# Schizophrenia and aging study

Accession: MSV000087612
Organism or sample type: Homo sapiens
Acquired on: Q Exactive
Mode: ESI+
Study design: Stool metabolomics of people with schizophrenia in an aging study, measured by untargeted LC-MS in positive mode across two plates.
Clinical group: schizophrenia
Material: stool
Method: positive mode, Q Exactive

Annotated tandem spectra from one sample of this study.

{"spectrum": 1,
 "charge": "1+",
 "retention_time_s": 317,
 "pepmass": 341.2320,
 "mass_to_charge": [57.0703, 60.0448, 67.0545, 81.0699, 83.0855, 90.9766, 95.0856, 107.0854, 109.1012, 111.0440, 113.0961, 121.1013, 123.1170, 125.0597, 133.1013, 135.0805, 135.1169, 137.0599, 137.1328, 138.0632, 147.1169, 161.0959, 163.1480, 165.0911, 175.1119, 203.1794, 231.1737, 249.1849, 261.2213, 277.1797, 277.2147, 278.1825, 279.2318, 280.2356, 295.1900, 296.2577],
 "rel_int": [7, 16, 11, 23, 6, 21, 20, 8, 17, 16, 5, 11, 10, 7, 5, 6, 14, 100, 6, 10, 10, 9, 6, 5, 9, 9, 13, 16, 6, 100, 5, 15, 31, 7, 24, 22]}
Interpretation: Ion C19H33O5+, likely [M+H]+ of C19H32O5; structure open.
Possible structures for C19H32O5 [M+H]+ (probability): COC(=O)CCCCCCCCCCC1(OC)OC(=O)C(C)=C1C: 0.26; CCOC(=O)CCCCCCCCCCC1(O)OC(=O)C(C)=C1C (in silico): 0.03; other: 0.71
Peaks: 57.0703 C4H9+; 67.0545 C5H7+; 81.0699 C6H9+; 83.0855 C6H11+; 95.0856 C7H11+; 107.0854 C8H11+; 109.1012 C8H13+; 111.0440 C6H7O2+; 113.0961 C7H13O+; 121.1013 C9H13+; 123.1170 C9H15+; 125.0597 C7H9O2+; 133.1013 C10H13+; 135.0805 C9H11O+; 135.1169 C10H15+; 137.0599 C8H9O2+; 137.1328 C10H17+; 147.1169 C11H15+; 161.0959 C11H13O+; 163.1480 C12H19+; 165.0911 C10H13O2+; 175.1119 C12H15O+; 203.1794 C15H23+; 231.1737 C16H23O+; 249.1849 C16H25O2+ (loss of C3H8O3); 261.2213 C18H29O+ (loss of CH4O4); 277.1797 C17H25O3+ (loss of C2H8O2); 279.2318 C18H31O2+ (loss of CH2O3); 295.1900 C17H27O4+ (loss of C2H6O)

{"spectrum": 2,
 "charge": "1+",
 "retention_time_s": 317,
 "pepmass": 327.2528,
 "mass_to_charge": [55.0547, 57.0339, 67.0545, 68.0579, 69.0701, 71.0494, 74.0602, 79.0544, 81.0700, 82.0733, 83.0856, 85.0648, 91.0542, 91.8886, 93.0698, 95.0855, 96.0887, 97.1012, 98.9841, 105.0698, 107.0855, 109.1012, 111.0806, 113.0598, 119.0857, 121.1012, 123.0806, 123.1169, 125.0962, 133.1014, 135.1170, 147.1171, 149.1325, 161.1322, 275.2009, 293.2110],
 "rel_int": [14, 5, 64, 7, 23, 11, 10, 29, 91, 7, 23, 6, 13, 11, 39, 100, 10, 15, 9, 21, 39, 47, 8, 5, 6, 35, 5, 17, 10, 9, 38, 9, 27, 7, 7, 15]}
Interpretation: Ion C19H35O4+, likely [M+H]+ of C19H34O4; structure open.
Peaks: 55.0547 C4H7+; 57.0339 C3H5O+; 67.0545 C5H7+; 69.0701 C5H9+; 71.0494 C4H7O+; 79.0544 C6H7+; 81.0700 C6H9+; 83.0856 C6H11+; 85.0648 C5H9O+; 91.0542 C7H7+; 93.0698 C7H9+; 95.0855 C7H11+; 97.1012 C7H13+; 105.0698 C8H9+; 107.0855 C8H11+; 109.1012 C8H13+; 111.0806 C7H11O+; 113.0598 C6H9O2+; 119.0857 C9H11+; 121.1012 C9H13+; 123.0806 C8H11O+; 123.1169 C9H15+; 125.0962 C8H13O+; 133.1014 C10H13+; 135.1170 C10H15+; 147.1171 C11H15+; 149.1325 C11H17+; 161.1322 C12H17+; 275.2009 C18H27O2+ (loss of CH8O2); 293.2110 C18H29O3+ (loss of CH6O)

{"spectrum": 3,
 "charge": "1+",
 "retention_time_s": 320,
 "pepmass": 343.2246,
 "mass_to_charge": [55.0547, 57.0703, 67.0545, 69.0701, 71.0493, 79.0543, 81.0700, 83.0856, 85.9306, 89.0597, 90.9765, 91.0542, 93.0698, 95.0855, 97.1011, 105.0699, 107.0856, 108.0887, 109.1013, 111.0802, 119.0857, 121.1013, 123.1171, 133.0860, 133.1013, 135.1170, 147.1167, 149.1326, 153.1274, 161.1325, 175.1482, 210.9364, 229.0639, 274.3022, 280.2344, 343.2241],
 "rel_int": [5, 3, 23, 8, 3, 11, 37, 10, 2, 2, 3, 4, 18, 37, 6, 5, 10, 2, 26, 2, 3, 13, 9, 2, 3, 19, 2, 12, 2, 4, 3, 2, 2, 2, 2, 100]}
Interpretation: Ion C20H32NaO3+; neutral C20H32O3, RDBE 5; structure open.
Peaks: 55.0547 C4H7+; 57.0703 C4H9+; 67.0545 C5H7+; 69.0701 C5H9+; 71.0493 C4H7O+; 79.0543 C6H7+; 81.0700 C6H9+; 83.0856 C6H11+; 91.0542 C7H7+; 93.0698 C7H9+; 95.0855 C7H11+; 97.1011 C7H13+; 105.0699 C8H9+; 107.0856 C8H11+; 109.1013 C8H13+; 111.0802 C7H11O+; 119.0857 C9H11+; 121.1013 C9H13+; 123.1171 C9H15+; 133.1013 C10H13+; 135.1170 C10H15+; 147.1167 C11H15+; 149.1326 C11H17+; 153.1274 C10H17O+; 161.1325 C12H17+; 175.1482 C13H19+; 343.2241 C20H32NaO3+ (precursor)

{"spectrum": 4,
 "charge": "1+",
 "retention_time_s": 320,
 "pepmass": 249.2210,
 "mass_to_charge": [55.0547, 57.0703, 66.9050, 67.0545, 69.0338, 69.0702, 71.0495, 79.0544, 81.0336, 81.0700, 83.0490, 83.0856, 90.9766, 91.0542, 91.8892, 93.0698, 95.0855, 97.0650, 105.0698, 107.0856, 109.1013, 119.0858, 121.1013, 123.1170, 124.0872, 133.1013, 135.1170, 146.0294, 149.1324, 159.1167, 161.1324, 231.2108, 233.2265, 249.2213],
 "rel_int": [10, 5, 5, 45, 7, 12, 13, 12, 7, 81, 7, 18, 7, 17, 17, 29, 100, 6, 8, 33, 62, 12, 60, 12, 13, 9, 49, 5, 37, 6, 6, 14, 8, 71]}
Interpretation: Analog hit: FA 18:2 | [M+H-H2O]+ | delta -14.0157 | -CH2. Ion formula C17H29O+. The formula is firmer than the structure.
Peaks: 55.0547 C4H7+; 57.0703 C4H9+; 67.0545 C5H7+; 69.0338 C4H5O+; 69.0702 C5H9+; 71.0495 C4H7O+; 79.0544 C6H7+; 81.0336 C5H5O+; 81.0700 C6H9+; 83.0490 C5H7O+; 83.0856 C6H11+; 91.0542 C7H7+; 93.0698 C7H9+; 95.0855 C7H11+; 97.0650 C6H9O+; 105.0698 C8H9+; 107.0856 C8H11+; 109.1013 C8H13+; 119.0858 C9H11+; 121.1013 C9H13+; 123.1170 C9H15+; 133.1013 C10H13+; 135.1170 C10H15+; 149.1324 C11H17+; 161.1324 C12H17+ (loss of C5H12O); 249.2213 C17H29O+ (precursor)

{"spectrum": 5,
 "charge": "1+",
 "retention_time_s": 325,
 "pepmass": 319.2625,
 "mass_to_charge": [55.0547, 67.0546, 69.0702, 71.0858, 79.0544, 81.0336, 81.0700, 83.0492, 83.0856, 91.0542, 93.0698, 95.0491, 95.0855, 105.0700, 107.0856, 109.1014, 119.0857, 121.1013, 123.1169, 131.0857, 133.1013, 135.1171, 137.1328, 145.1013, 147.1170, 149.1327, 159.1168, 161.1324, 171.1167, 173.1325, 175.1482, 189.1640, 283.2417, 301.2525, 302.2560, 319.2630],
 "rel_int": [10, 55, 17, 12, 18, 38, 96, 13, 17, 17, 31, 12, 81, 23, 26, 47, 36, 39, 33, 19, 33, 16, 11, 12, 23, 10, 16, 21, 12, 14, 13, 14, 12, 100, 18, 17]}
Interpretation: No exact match. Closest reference: FA 20:3 ([M+H-H2O]+ 289.2526), shifted by +30.0106 (+CH2O). Ion formula C21H35O2+. The scaffold is a hypothesis.
Peaks: 55.0547 C4H7+; 67.0546 C5H7+; 69.0702 C5H9+; 71.0858 C5H11+; 79.0544 C6H7+; 81.0700 C6H9+; 83.0856 C6H11+; 91.0542 C7H7+; 93.0698 C7H9+; 95.0855 C7H11+; 105.0700 C8H9+; 107.0856 C8H11+; 109.1014 C8H13+; 119.0857 C9H11+; 121.1013 C9H13+; 123.1169 C9H15+; 131.0857 C10H11+; 133.1013 C10H13+; 135.1171 C10H15+; 137.1328 C10H17+; 145.1013 C11H13+; 147.1170 C11H15+; 149.1327 C11H17+; 159.1168 C12H15+; 161.1324 C12H17+; 173.1325 C13H17+; 175.1482 C13H19+; 189.1640 C14H21+; 301.2525 C21H33O+ (loss of H2O); 319.2630 C21H35O2+ (precursor)

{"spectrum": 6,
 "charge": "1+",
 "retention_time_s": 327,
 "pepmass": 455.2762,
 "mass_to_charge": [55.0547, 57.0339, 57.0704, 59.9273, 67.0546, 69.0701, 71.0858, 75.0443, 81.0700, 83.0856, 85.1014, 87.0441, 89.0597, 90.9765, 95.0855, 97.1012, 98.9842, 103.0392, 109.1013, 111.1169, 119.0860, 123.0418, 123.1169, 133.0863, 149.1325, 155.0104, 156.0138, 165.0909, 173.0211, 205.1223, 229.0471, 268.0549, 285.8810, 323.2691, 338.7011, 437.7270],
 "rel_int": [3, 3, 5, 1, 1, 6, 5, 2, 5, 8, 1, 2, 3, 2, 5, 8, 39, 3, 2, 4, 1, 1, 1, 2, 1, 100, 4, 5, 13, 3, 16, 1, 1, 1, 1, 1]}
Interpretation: The ion is C21H44O8P+. Likely class: Glycerophospholipids.
Peaks: 57.0704 C4H9+; 69.0701 C5H9+; 71.0858 C5H11+; 81.0700 C6H9+; 83.0856 C6H11+; 95.0855 C7H11+; 97.1012 C7H13+; 98.9842 H4O4P+; 155.0104 C3H8O5P+; 165.0909 C10H13O2+; 173.0211 C3H10O6P+; 229.0471 C6H14O7P+

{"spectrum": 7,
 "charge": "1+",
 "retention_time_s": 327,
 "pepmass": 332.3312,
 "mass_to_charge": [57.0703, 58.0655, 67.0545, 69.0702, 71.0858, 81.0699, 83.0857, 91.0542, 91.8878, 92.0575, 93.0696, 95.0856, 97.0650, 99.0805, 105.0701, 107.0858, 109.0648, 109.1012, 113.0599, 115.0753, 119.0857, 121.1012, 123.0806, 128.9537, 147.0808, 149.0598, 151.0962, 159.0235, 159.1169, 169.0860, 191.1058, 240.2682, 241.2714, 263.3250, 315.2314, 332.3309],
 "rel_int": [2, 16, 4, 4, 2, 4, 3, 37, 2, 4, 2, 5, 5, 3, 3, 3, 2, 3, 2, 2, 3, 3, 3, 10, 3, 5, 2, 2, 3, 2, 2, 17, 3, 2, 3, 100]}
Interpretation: The ion is C23H42N+.
Peaks: 57.0703 C4H9+; 58.0655 C3H8N+; 67.0545 C5H7+; 69.0702 C5H9+; 71.0858 C5H11+; 81.0699 C6H9+; 83.0857 C6H11+; 91.0542 C7H7+; 93.0696 C7H9+; 95.0856 C7H11+; 105.0701 C8H9+; 107.0858 C8H11+; 109.1012 C8H13+; 119.0857 C9H11+; 121.1012 C9H13+; 159.1169 C12H15+; 240.2682 C16H34N+ (loss of C7H8); 332.3309 C23H42N+ (precursor)

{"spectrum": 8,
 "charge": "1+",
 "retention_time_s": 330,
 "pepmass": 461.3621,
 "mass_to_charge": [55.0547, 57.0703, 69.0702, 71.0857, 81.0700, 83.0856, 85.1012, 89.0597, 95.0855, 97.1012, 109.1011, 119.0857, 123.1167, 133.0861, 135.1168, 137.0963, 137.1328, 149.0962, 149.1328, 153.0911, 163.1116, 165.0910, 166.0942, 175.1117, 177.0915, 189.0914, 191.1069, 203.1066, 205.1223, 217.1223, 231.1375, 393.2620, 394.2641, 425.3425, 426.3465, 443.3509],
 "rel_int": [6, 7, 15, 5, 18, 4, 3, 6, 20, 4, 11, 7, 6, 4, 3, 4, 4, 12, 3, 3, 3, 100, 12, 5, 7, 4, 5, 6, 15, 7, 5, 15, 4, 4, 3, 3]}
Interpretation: The ion is C29H49O4+. Likely class: Prenol lipids.
Peaks: 55.0547 C4H7+; 57.0703 C4H9+; 69.0702 C5H9+; 71.0857 C5H11+; 81.0700 C6H9+; 83.0856 C6H11+; 95.0855 C7H11+; 109.1011 C8H13+; 119.0857 C9H11+; 123.1167 C9H15+; 149.0962 C10H13O+; 165.0910 C10H13O2+; 175.1117 C12H15O+; 177.0915 C11H13O2+; 189.0914 C12H13O2+; 191.1069 C12H15O2+; 203.1066 C13H15O2+; 205.1223 C13H17O2+; 217.1223 C14H17O2+; 231.1375 C15H19O2+; 425.3425 C29H45O2+ (loss of 2 H2O)

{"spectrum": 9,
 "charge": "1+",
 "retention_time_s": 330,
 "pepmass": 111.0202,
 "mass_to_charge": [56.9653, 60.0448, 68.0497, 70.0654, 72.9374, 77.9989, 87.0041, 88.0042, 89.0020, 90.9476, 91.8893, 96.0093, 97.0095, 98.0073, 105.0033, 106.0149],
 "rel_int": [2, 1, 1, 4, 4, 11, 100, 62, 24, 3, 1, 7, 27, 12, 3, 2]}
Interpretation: No confident match or formula.

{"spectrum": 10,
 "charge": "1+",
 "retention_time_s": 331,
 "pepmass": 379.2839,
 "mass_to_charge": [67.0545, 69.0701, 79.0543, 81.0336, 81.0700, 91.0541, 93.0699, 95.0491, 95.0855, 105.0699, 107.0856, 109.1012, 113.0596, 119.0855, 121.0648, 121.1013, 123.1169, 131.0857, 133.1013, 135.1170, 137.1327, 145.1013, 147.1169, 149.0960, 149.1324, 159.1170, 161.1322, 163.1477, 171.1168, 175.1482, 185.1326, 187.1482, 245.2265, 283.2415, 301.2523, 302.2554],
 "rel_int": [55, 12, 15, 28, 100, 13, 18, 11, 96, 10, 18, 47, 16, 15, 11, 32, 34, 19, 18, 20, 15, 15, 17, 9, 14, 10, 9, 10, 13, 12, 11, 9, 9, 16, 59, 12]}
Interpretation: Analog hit: MG 18:3 | [M+H]+ | delta +26.0157 | +C2H2. That gives C23H38O4 ([M+H]+). The scaffold is a hypothesis.
Peaks: 67.0545 C5H7+; 69.0701 C5H9+; 79.0543 C6H7+; 81.0700 C6H9+; 91.0541 C7H7+; 93.0699 C7H9+; 95.0855 C7H11+; 105.0699 C8H9+; 107.0856 C8H11+; 109.1012 C8H13+; 119.0855 C9H11+; 121.1013 C9H13+; 123.1169 C9H15+; 131.0857 C10H11+; 133.1013 C10H13+; 135.1170 C10H15+; 137.1327 C10H17+; 145.1013 C11H13+; 147.1169 C11H15+; 149.1324 C11H17+; 159.1170 C12H15+; 161.1322 C12H17+; 163.1477 C12H19+; 171.1168 C13H15+; 175.1482 C13H19+; 185.1326 C14H17+; 187.1482 C14H19+

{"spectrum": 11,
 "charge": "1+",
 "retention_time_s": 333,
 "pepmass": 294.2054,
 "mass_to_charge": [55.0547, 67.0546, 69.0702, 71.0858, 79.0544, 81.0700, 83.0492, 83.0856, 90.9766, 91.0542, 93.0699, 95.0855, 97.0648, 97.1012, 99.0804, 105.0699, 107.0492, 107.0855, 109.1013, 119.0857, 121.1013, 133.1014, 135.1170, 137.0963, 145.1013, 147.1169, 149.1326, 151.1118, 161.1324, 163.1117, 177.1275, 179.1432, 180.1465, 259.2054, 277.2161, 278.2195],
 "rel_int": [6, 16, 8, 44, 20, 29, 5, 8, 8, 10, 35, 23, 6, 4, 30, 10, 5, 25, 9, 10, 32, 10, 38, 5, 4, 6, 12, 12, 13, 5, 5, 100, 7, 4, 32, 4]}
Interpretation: Ion C17H28NO3+, likely [M+NH4]+ of C17H24O3; structure open.
Peaks: 55.0547 C4H7+; 67.0546 C5H7+; 69.0702 C5H9+; 71.0858 C5H11+; 79.0544 C6H7+; 81.0700 C6H9+; 83.0492 C5H7O+; 83.0856 C6H11+; 91.0542 C7H7+; 93.0699 C7H9+; 95.0855 C7H11+; 97.0648 C6H9O+; 99.0804 C6H11O+; 105.0699 C8H9+; 107.0492 C7H7O+; 107.0855 C8H11+; 109.1013 C8H13+; 119.0857 C9H11+; 121.1013 C9H13+; 133.1014 C10H13+; 135.1170 C10H15+; 137.0963 C9H13O+; 147.1169 C11H15+; 149.1326 C11H17+; 151.1118 C10H15O+; 161.1324 C12H17+; 163.1117 C11H15O+; 177.1275 C12H17O+; 179.1432 C12H19O+

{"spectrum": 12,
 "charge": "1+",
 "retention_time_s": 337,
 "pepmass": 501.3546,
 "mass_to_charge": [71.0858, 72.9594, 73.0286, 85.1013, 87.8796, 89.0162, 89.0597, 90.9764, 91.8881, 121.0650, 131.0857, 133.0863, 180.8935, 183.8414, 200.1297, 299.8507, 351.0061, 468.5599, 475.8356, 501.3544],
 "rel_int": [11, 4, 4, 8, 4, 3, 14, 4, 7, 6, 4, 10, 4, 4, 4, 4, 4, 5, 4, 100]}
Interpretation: Ion C29H50NaO5+, likely [M+Na]+ of C29H50O5; structure open. Likely class: Prenol lipids. This ion alone may not settle the call.
Peaks: 71.0858 C5H11+; 73.0286 C3H5O2+; 85.1013 C6H13+; 121.0650 C8H9O+; 131.0857 C10H11+; 501.3544 C29H50NaO5+ (precursor)

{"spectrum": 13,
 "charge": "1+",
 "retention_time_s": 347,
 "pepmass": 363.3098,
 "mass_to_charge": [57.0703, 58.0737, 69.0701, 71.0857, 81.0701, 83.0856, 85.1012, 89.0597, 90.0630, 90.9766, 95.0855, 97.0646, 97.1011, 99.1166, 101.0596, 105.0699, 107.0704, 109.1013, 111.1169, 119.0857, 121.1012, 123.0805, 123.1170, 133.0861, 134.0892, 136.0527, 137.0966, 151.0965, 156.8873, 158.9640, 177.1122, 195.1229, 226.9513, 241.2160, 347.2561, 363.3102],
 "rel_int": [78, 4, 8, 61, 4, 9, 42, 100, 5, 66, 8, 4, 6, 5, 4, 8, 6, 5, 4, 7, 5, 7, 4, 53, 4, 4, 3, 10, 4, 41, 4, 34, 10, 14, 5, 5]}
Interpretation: The ion is C20H43O5+. Likely class: Organooxygen compounds.
Peaks: 57.0703 C4H9+; 69.0701 C5H9+; 71.0857 C5H11+; 83.0856 C6H11+; 85.1012 C6H13+; 95.0855 C7H11+; 97.0646 C6H9O+; 97.1011 C7H13+; 99.1166 C7H15+; 101.0596 C5H9O2+; 105.0699 C8H9+; 107.0704 C4H11O3+; 109.1013 C8H13+; 119.0857 C9H11+; 121.1012 C9H13+; 123.0805 C8H11O+; 151.0965 C6H15O4+; 195.1229 C8H19O5+; 363.3102 C20H43O5+ (precursor)

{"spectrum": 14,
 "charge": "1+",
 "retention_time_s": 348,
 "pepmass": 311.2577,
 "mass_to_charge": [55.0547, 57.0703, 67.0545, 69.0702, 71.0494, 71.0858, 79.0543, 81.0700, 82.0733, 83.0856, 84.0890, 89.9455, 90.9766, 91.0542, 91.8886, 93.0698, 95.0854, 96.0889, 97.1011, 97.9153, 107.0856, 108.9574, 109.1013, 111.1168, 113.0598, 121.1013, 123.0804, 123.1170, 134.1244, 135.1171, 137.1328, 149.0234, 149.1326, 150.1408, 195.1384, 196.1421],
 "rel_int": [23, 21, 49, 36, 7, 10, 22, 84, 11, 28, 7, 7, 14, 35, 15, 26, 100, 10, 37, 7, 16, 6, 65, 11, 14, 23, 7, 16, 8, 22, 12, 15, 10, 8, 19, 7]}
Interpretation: The ion is C19H35O3+. Likely class: Fatty Acyls.
Peaks: 55.0547 C4H7+; 57.0703 C4H9+; 67.0545 C5H7+; 69.0702 C5H9+; 71.0494 C4H7O+; 71.0858 C5H11+; 79.0543 C6H7+; 81.0700 C6H9+; 83.0856 C6H11+; 91.0542 C7H7+; 93.0698 C7H9+; 95.0854 C7H11+; 97.1011 C7H13+; 107.0856 C8H11+; 109.1013 C8H13+; 111.1168 C8H15+; 113.0598 C6H9O2+; 121.1013 C9H13+; 123.0804 C8H11O+; 123.1170 C9H15+; 135.1171 C10H15+; 137.1328 C10H17+; 149.1326 C11H17+; 195.1384 C12H19O2+

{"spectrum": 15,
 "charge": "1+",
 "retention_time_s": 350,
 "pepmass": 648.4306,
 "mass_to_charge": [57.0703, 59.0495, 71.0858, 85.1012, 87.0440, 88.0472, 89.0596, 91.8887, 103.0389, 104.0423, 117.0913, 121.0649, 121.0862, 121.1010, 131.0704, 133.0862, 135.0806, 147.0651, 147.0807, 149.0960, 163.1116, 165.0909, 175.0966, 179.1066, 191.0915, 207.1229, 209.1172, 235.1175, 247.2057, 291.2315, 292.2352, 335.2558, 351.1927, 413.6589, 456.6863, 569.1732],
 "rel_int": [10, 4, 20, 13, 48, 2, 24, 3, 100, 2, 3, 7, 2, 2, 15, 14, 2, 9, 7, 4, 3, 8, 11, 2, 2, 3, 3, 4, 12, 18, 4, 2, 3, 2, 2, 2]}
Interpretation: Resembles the [M+NH4]+ spectrum of Nonoxynol-9 (CCCCCCCCCc1ccc(OCCOCCOCCOCCOCCOCCOCCOCCOCCO)cc1, m/z 634.4525); the precursor differs by +O -H2. Likely C33H58O11, observed as [M+NH4]+. Treat the relationship as a lead only.
Peaks: 57.0703 C4H9+; 71.0858 C5H11+; 85.1012 C6H13+; 87.0440 C4H7O2+; 89.0596 C4H9O2+; 103.0389 C4H7O3+; 121.0649 C8H9O+; 131.0704 C6H11O3+; 133.0862 C6H13O3+; 135.0806 C9H11O+; 147.0651 C6H11O4+; 147.0807 C10H11O+; 149.0960 C10H13O+; 163.1116 C11H15O+; 165.0909 C10H13O2+; 175.0966 C8H15O4+; 191.0915 C8H15O5+; 209.1172 C12H17O3+; 235.1175 C10H19O6+; 247.2057 C17H27O+; 291.2315 C19H31O2+

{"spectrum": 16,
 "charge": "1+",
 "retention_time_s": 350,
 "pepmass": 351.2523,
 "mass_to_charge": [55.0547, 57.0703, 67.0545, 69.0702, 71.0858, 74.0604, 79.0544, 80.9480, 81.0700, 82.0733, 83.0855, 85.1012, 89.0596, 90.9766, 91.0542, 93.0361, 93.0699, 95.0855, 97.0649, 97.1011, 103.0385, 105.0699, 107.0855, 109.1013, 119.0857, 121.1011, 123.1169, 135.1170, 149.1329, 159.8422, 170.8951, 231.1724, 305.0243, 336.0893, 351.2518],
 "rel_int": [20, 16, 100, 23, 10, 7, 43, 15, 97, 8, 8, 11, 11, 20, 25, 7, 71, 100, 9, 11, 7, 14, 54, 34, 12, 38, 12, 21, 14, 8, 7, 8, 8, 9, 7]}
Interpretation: The ion is C21H35O4+.
Peaks: 55.0547 C4H7+; 57.0703 C4H9+; 67.0545 C5H7+; 69.0702 C5H9+; 71.0858 C5H11+; 79.0544 C6H7+; 81.0700 C6H9+; 83.0855 C6H11+; 85.1012 C6H13+; 91.0542 C7H7+; 93.0699 C7H9+; 95.0855 C7H11+; 97.0649 C6H9O+; 97.1011 C7H13+; 103.0385 C4H7O3+; 105.0699 C8H9+; 107.0855 C8H11+; 109.1013 C8H13+; 119.0857 C9H11+; 121.1011 C9H13+; 123.1169 C9H15+; 135.1170 C10H15+; 149.1329 C11H17+; 351.2518 C21H35O4+ (precursor)

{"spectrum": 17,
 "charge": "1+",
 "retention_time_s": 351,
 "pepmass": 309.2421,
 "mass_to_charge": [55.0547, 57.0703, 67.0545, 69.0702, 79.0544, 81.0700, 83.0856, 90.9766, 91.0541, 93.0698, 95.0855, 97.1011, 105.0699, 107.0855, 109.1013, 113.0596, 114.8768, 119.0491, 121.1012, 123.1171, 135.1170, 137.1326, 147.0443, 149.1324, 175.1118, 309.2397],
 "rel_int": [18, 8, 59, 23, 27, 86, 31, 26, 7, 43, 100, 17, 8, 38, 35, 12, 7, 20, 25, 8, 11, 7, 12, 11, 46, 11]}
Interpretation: Level 3: related to FA 20:3, with +O -CH2 (+1.9793 Da). That gives C19H32O3 ([M+H]+). The scaffold is a hypothesis.
Peaks: 55.0547 C4H7+; 57.0703 C4H9+; 67.0545 C5H7+; 69.0702 C5H9+; 79.0544 C6H7+; 81.0700 C6H9+; 83.0856 C6H11+; 91.0541 C7H7+; 93.0698 C7H9+; 95.0855 C7H11+; 97.1011 C7H13+; 105.0699 C8H9+; 107.0855 C8H11+; 109.1013 C8H13+; 119.0491 C8H7O+; 121.1012 C9H13+; 123.1171 C9H15+; 135.1170 C10H15+; 137.1326 C10H17+; 149.1324 C11H17+; 309.2397 C19H33O3+ (precursor)

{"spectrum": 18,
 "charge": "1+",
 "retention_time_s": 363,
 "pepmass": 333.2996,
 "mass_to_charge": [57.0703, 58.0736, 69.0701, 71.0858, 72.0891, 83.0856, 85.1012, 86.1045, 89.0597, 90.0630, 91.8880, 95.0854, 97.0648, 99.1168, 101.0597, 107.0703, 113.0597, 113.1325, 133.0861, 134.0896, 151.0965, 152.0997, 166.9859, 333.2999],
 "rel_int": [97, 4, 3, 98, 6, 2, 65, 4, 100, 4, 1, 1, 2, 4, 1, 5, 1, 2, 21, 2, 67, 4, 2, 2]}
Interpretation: The ion is C19H41O4+.
Peaks: 57.0703 C4H9+; 71.0858 C5H11+; 85.1012 C6H13+; 107.0703 C4H11O3+; 151.0965 C6H15O4+; 333.2999 C19H41O4+ (precursor)
